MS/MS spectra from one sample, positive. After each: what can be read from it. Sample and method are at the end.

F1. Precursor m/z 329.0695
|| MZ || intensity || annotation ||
|| 79.9267 || 4 ||  ||
|| 123.0442 || 5 || C7H7O2+ ||
|| 123.0991 || 4 ||  ||
|| 125.0233 || 5 || C6H5O3+ ||
|| 141.0547 || 12 || C7H9O3+ ||
|| 191.0709 || 8 || C11H11O3+ ||
|| 209.0813 || 100 || C11H13O4+ ||
|| 269.0484 || 5 || C12H13O5S+ ||
|| 277.0718 || 15 || C14H13O6+ ||
|| 283.0640 || 7 || C13H15O5S+ ||
|| 297.0434 || 18 || C13H13O6S+ ||
|| 311.0586 || 21 || C14H15O6S+ ||
|| 329.0693 || 54 || C14H17O7S+ precursor ||
Annotation: C14H17O7S+; most likely C14H16O7S as [M+H]+. No structure assigned. Estimated probability 0.95. It comes off at 2.9 min.

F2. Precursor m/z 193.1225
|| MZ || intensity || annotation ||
|| 81.0701 || 2 || C6H9+ ||
|| 83.0494 || 3 || C5H7O+ ||
|| 109.0649 || 10 || C7H9O+ ||
|| 123.0806 || 3 || C8H11O+ ||
|| 125.0343 || 2 ||  ||
|| 134.0682 || 2 ||  ||
|| 137.0598 || 14 || C8H9O2+ ||
|| 151.1107 || 2 ||  ||
|| 165.0913 || 3 || C10H13O2+ ||
|| 165.1278 || 2 || C11H17O+ ||
|| 193.1225 || 100 || C12H17O2+ precursor ||
Annotation: Ion formula C12H17O2+; adduct and structure open. Estimated probability 1.00. It comes off at 3.0 min.

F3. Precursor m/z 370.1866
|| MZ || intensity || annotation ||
|| 85.0650 || 15 || C5H9O+ ||
|| 96.0808 || 7 || C6H10N+ ||
|| 97.0286 || 4 ||  ||
|| 108.0811 || 5 || C7H10N+ ||
|| 122.0962 || 4 || C8H12N+ ||
|| 132.0808 || 10 || C9H10N+ ||
|| 133.0888 || 5 ||  ||
|| 134.0964 || 8 || C9H12N+ ||
|| 146.0966 || 3 ||  ||
|| 148.0757 || 7 || C9H10NO+ ||
|| 150.0916 || 100 || C9H12NO+ ||
|| 162.0916 || 11 || C10H12NO+ ||
|| 176.1069 || 8 || C11H14NO+ ||
|| 180.1381 || 5 || C11H18NO+ ||
|| 186.0913 || 10 || C12H12NO+ ||
|| 204.1021 || 26 || C12H14NO2+ ||
|| 208.1335 || 10 || C12H18NO2+ ||
|| 222.1128 || 25 || C12H16NO3+ ||
|| 234.1488 || 5 || C14H20NO2+ ||
|| 240.1233 || 48 || C12H18NO4+ ||
|| 256.1171 || 5 || C12H18NO5+ ||
|| 258.1335 || 16 || C12H20NO5+ ||
|| 306.1702 || 21 || C17H24NO4+ ||
|| 324.1809 || 36 || C17H26NO5+ ||
|| 334.1662 || 4 ||  ||
|| 342.1915 || 46 || C17H28NO6+ ||
|| 352.1758 || 12 || C18H26NO6+ ||
|| 370.1863 || 15 || C18H28NO7+ precursor ||
Annotation: C18H28NO7+; most likely C18H27NO7 as [M+H]+. No structure assigned. Estimated probability 0.83. It comes off at 3.0 min.

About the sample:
Source: Bacillus subtilis
Mass spectrometer: Q Exactive
Data set: Bacillus-Fungus interaction IV
